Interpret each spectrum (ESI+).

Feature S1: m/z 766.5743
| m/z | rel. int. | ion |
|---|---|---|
| 86.0969 | 7 | C5H12N+ |
| 104.1075 | 2 |  |
| 125.0002 | 6 | C2H6O4P+ |
| 184.0739 | 100 | C5H15NO4P+ |
| 185.0769 | 10 |  |
| 766.5737 | 29 | precursor |
Assignment: ether phosphatidylcholine; PC O-36:5; C44H80NO7P; [M+H]+. tR 1135 s.

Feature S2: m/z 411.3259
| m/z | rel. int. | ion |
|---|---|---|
| 69.0703 | 4 | C5H9+ |
| 95.0865 | 4 | C7H11+ |
| 145.1019 | 6 | C11H13+ |
| 173.0964 | 100 | C12H13O+ |
| 175.1119 | 18 | C12H15O+ |
| 191.1069 | 82 | C12H15O2+ |
| 393.3152 | 19 | C28H41O+ loss of H2O |
| 411.3247 | 63 | precursor |
Assignment: The ion is C28H43O2+. tR 1018 s.

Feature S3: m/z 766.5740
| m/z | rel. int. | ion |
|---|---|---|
| 86.0967 | 7 | C5H12N+ |
| 104.1073 | 2 |  |
| 125.0001 | 6 | C2H6O4P+ |
| 184.0739 | 100 | C5H15NO4P+ |
| 185.0767 | 10 |  |
| 766.5728 | 29 | precursor |
Assignment: Level 3: PC O-36:5 | C44H80NO7P | [M+H]+. Only the total of carbons and double bonds is known. tR 1136 s.

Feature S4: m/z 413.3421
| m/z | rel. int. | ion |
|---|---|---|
| 81.0705 | 2 |  |
| 95.0860 | 5 | C7H11+ |
| 109.1020 | 3 |  |
| 145.1015 | 7 | C11H13+ |
| 173.0964 | 100 | C12H13O+ |
| 175.1121 | 24 | C12H15O+ |
| 191.1070 | 79 | C12H15O2+ |
| 213.1285 | 6 | C15H17O+ |
| 227.1433 | 4 | C16H19O+ |
| 395.3318 | 22 | C28H43O+ loss of H2O |
| 413.3410 | 74 | precursor |
Assignment: Ion C28H45O2+, likely [M+H]+ of C28H44O2; structure open. tR 1036 s.
Chance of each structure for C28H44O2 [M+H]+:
  CC(C)C(C)CCC(C)C1CCC2C3=C(CCC21C)C1(C)CCC(O)CC1=CC3=O (in silico) 0.20
  other 0.80

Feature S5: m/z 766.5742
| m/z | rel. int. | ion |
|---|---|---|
| 86.0969 | 5 | C5H12N+ |
| 104.1074 | 2 |  |
| 125.0001 | 4 | C2H6O4P+ |
| 184.0739 | 100 | C5H15NO4P+ |
| 185.0768 | 8 |  |
| 766.5732 | 29 | precursor |
Assignment: Level 3: PC O-36:5 | C44H80NO7P | [M+H]+. Only the total of carbons and double bonds is known. tR 1123 s.

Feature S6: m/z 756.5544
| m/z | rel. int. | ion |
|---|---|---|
| 86.0969 | 4 |  |
| 118.0866 | 12 | C5H12NO2+ |
| 184.0735 | 100 | C5H15NO4P+ |
| 756.5499 | 20 | precursor |
Assignment: Ion C42H79NO8P+, likely [M+H]+ of C42H78NO8P; structure open. tR 992 s.

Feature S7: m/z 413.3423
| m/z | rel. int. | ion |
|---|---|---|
| 83.0860 | 2 |  |
| 95.0861 | 6 | C7H11+ |
| 97.1017 | 2 |  |
| 109.1020 | 2 | C8H13+ |
| 117.0709 | 1 | C9H9+ |
| 123.1173 | 2 | C9H15+ |
| 145.1016 | 7 | C11H13+ |
| 147.0808 | 3 | C10H11O+ |
| 155.0859 | 2 | C12H11+ |
| 158.0732 | 3 |  |
| 161.0972 | 2 | C11H13O+ |
| 173.0965 | 100 | C12H13O+ |
| 175.1122 | 23 | C12H15O+ |
| 187.1125 | 4 | C13H15O+ |
| 191.1071 | 83 | C12H15O2+ |
| 201.1284 | 4 | C14H17O+ |
| 213.1281 | 5 | C15H17O+ |
| 215.1430 | 4 | C15H19O+ |
| 227.1430 | 4 | C16H19O+ |
| 241.1591 | 4 | C17H21O+ |
| 395.3311 | 16 | C28H43O+ loss of H2O |
| 413.3410 | 56 | precursor |
Assignment: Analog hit: Ergosterol peroxide | CC(C)C(C)C=CC(C)C1CCC2C1(C)CCC1C23C=CC2(CC(O)CCC12C)OO3 | [M+H-H2O]+ | delta +2.0157 | +H2. (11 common, 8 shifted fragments) Ion formula C28H45O2+. Reads as two more hydrogens (a reduced form). The scaffold is a hypothesis. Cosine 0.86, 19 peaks. tR 1050 s.

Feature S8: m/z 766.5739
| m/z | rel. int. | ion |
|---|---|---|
| 86.0968 | 8 | C5H12N+ |
| 104.1072 | 2 |  |
| 124.9999 | 6 | C2H6O4P+ |
| 184.0738 | 100 | C5H15NO4P+ |
| 185.0765 | 11 |  |
| 766.5726 | 35 | precursor |
Assignment: ether phosphatidylcholine; PC O-36:5; C44H80NO7P; [M+H]+. tR 1150 s.

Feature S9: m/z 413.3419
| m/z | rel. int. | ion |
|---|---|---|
| 81.0705 | 2 |  |
| 95.0864 | 7 | C7H11+ |
| 145.1008 | 6 | C11H13+ |
| 173.0964 | 100 | C12H13O+ |
| 175.1121 | 21 | C12H15O+ |
| 191.1070 | 67 | C12H15O2+ |
| 213.1271 | 5 | C15H17O+ |
| 395.3300 | 15 | C28H43O+ loss of H2O |
| 413.3402 | 46 | precursor |
Assignment: Ion C28H45O2+, likely [M+H]+ of C28H44O2; structure open. tR 1034 s.
Chance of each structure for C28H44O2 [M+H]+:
  CC(C)C(C)CCC(C)C1CCC2C3=C(CCC21C)C1(C)CCC(O)CC1=CC3=O (in silico) 0.20
  other 0.80

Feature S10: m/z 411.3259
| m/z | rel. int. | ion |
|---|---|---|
| 81.0700 | 4 |  |
| 95.0861 | 8 | C7H11+ |
| 107.0862 | 4 |  |
| 123.1169 | 4 | C9H15+ |
| 145.1013 | 7 | C11H13+ |
| 173.0961 | 100 | C12H13O+ |
| 175.1120 | 18 | C12H15O+ |
| 191.1071 | 66 | C12H15O2+ |
| 213.1270 | 5 | C15H17O+ |
| 411.3252 | 45 | precursor |
Assignment: The ion is C28H43O2+. tR 981 s.

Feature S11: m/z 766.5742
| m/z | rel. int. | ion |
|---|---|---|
| 86.0968 | 7 | C5H12N+ |
| 104.1074 | 2 |  |
| 125.0003 | 6 | C2H6O4P+ |
| 184.0739 | 100 | C5H15NO4P+ |
| 185.0768 | 9 |  |
| 766.5731 | 26 | precursor |
Assignment: ether phosphatidylcholine; PC O-36:5; C44H80NO7P; [M+H]+. tR 1120 s.

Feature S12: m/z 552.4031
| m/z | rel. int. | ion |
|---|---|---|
| 86.0968 | 11 | C5H12N+ |
| 104.1073 | 42 | C5H14NO+ |
| 119.0863 | 4 |  |
| 125.0004 | 10 | C2H6O4P+ |
| 157.1007 | 3 |  |
| 184.0735 | 100 | C5H15NO4P+ |
| 211.1483 | 5 | C16H19+ |
| 236.1505 | 4 |  |
| 552.4025 | 56 | precursor |
Assignment: [M+H]+ of LPC 20:0, C28H58NO7P (rule-based lipid annotation). Branching and the place of the chain on the backbone are not determined. tR 948 s.

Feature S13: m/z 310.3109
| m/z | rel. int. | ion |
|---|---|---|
| 69.0702 | 7 | C5H9+ |
| 83.0864 | 17 | C6H11+ |
| 95.0861 | 9 | C7H11+ |
| 97.1018 | 13 | C7H13+ |
| 111.1171 | 6 | C8H15+ |
| 121.1018 | 5 | C9H13+ |
| 135.1165 | 5 | C10H15+ |
| 310.3108 | 100 | precursor |
Assignment: The ion is C20H40NO+. tR 1043 s.

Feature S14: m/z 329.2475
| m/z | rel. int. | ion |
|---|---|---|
| 91.0541 | 31 | C7H7+ |
| 105.0701 | 25 | C8H9+ |
| 119.0861 | 24 | C9H11+ |
| 121.1015 | 20 | C9H13+ |
| 131.0860 | 25 | C10H11+ |
| 133.1012 | 21 | C10H13+ |
| 135.1169 | 9 | C10H15+ |
| 145.1012 | 18 | C11H13+ |
| 159.1165 | 16 | C12H15+ |
| 173.1328 | 12 | C13H17+ |
| 187.1492 | 9 | C14H19+ |
| 215.1788 | 7 | C16H23+ |
| 245.1552 | 5 | C16H21O2+ loss of C6H12 |
| 311.2379 | 7 | C22H31O+ loss of H2O |
| 329.2474 | 100 | precursor |
Assignment: The ion is C22H33O2+. tR 942 s.

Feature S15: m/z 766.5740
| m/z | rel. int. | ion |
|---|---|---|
| 86.0968 | 5 | C5H12N+ |
| 104.1075 | 2 |  |
| 125.0001 | 5 | C2H6O4P+ |
| 184.0741 | 100 | C5H15NO4P+ |
| 185.0770 | 9 |  |
| 766.5737 | 32 | precursor |
Assignment: Level 3: PC O-36:5 | C44H80NO7P | [M+H]+. tR 1138 s.

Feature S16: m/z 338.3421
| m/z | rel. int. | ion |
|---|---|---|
| 69.0703 | 9 | C5H9+ |
| 81.0704 | 9 | C6H9+ |
| 83.0860 | 18 | C6H11+ |
| 86.0601 | 3 |  |
| 95.0860 | 10 | C7H11+ |
| 97.1017 | 14 | C7H13+ |
| 114.0916 | 7 | C6H12NO+ |
| 125.0967 | 3 |  |
| 135.1173 | 6 | C10H15+ |
| 149.1329 | 4 | C11H17+ |
| 156.1383 | 3 |  |
| 198.1854 | 2 |  |
| 240.2330 | 2 |  |
| 303.3049 | 9 | C22H39+ loss of H2O + NH3 |
| 321.3149 | 19 | C22H41O+ loss of NH3 |
| 338.3416 | 100 | precursor |
Assignment: C22H43NO, [M+H]+: FA 22:1 amide or an isomer (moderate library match). The chain is known only by its carbons and double bonds. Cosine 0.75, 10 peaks. tR 1122 s.

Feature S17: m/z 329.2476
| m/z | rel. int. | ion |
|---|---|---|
| 93.0708 | 16 | C7H9+ |
| 105.0701 | 13 | C8H9+ |
| 119.0859 | 16 | C9H11+ |
| 131.0864 | 13 | C10H11+ |
| 145.1019 | 14 | C11H13+ |
| 161.1340 | 8 |  |
| 173.1332 | 10 | C13H17+ |
| 201.1644 | 5 | C15H21+ |
| 215.1803 | 6 | C16H23+ |
| 329.2478 | 100 | precursor |
Assignment: The ion is C22H33O2+. tR 941 s.

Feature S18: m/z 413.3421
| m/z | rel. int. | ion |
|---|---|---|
| 81.0704 | 2 |  |
| 95.0863 | 5 | C7H11+ |
| 109.1025 | 3 |  |
| 145.1014 | 7 | C11H13+ |
| 158.0726 | 2 |  |
| 173.0967 | 100 | C12H13O+ |
| 175.1122 | 23 | C12H15O+ |
| 191.1070 | 83 | C12H15O2+ |
| 201.1291 | 3 |  |
| 213.1282 | 6 | C15H17O+ |
| 215.1435 | 4 | C15H19O+ |
| 395.3309 | 21 | C28H43O+ loss of H2O |
| 413.3411 | 69 | precursor |
Assignment: Ion C28H45O2+, likely [M+H]+ of C28H44O2; structure open. tR 1051 s.
Chance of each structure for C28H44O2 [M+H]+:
  CC(C)C(C)CCC(C)C1CCC2C3=C(CCC21C)C1(C)CCC(O)CC1=CC3=O (in silico) 0.20
  other 0.80

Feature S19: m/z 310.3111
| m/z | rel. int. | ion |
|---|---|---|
| 69.0699 | 8 | C5H9+ |
| 83.0858 | 16 | C6H11+ |
| 95.0854 | 11 | C7H11+ |
| 97.1018 | 13 | C7H13+ |
| 109.1012 | 7 | C8H13+ |
| 114.0926 | 7 |  |
| 135.1180 | 4 |  |
| 293.2838 | 22 | C20H37O+ loss of NH3 |
| 310.3104 | 100 | precursor |
Assignment: The ion is C20H40NO+. tR 1044 s.

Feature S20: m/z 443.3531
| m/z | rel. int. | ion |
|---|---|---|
| 81.0704 | 31 | C6H9+ |
| 95.0858 | 34 | C7H11+ |
| 109.1016 | 25 | C8H13+ |
| 119.0862 | 17 | C9H11+ |
| 121.1015 | 22 | C9H13+ |
| 123.1171 | 11 | C9H15+ |
| 133.1014 | 13 | C10H13+ |
| 135.1167 | 12 | C10H15+ |
| 137.1329 | 12 | C10H17+ |
| 145.1018 | 16 | C11H13+ |
| 147.1170 | 12 | C11H15+ |
| 149.1329 | 13 | C11H17+ |
| 161.0965 | 18 | C11H13O+ |
| 163.1487 | 6 | C12H19+ |
| 173.0965 | 22 | C12H13O+ |
| 175.1126 | 14 | C12H15O+ |
| 187.1137 | 8 |  |
| 191.1071 | 17 | C12H15O2+ |
| 215.1441 | 4 | C15H19O+ |
| 407.3297 | 17 | C29H43O+ loss of 2 H2O |
| 425.3410 | 29 | C29H45O2+ loss of H2O |
| 443.3516 | 100 | precursor |
Assignment: Tentative composition C29H47O3+. tR 1074 s.
Chance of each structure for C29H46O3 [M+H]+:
  C=C1C(=CC=C2CCCC3(C)C2CCC3C(C)C=CCCCC(C)(C)O)CC(O)CC1O 0.13
  C=CC1CC(=CC=C2CC(O)CC(O)C2=C)C2CCC(C(C)CCCC(C)(C)O)C2(C)C1 0.04
  other 0.83

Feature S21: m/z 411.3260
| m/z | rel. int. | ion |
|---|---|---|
| 69.0702 | 5 | C5H9+ |
| 81.0701 | 5 | C6H9+ |
| 107.0859 | 5 | C8H11+ |
| 121.1015 | 3 |  |
| 145.1014 | 7 | C11H13+ |
| 149.1342 | 3 |  |
| 158.0723 | 3 |  |
| 173.0962 | 100 | C12H13O+ |
| 175.1112 | 17 | C12H15O+ |
| 191.1069 | 73 | C12H15O2+ |
| 215.1436 | 4 | C15H19O+ |
| 231.1385 | 2 |  |
| 393.3151 | 14 | C28H41O+ loss of H2O |
| 411.3247 | 58 | precursor |
Assignment: The ion is C28H43O2+. tR 1017 s.

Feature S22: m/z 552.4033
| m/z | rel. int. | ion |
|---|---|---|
| 86.0971 | 13 | C5H12N+ |
| 104.1074 | 50 | C5H14NO+ |
| 119.0854 | 5 | C9H11+ |
| 125.0003 | 9 | C2H6O4P+ |
| 157.1012 | 5 | C12H13+ |
| 169.1012 | 5 | C13H13+ |
| 184.0736 | 100 | C5H15NO4P+ |
| 196.1255 | 7 |  |
| 211.1488 | 10 | C16H19+ |
| 237.1652 | 4 | C18H21+ |
| 552.4012 | 57 | precursor |
Assignment: Lipid: LPC 20:0 (C28H58NO7P, [M+H]+). tR 949 s.

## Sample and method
Sample origin: Orbicella faveolata
MS platform: impact II
Preparation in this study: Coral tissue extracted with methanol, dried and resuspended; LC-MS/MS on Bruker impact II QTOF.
Run details: health: healthy (SCTLD absent); setting: Looe; time: Summer; material: coral tissue extract
Project: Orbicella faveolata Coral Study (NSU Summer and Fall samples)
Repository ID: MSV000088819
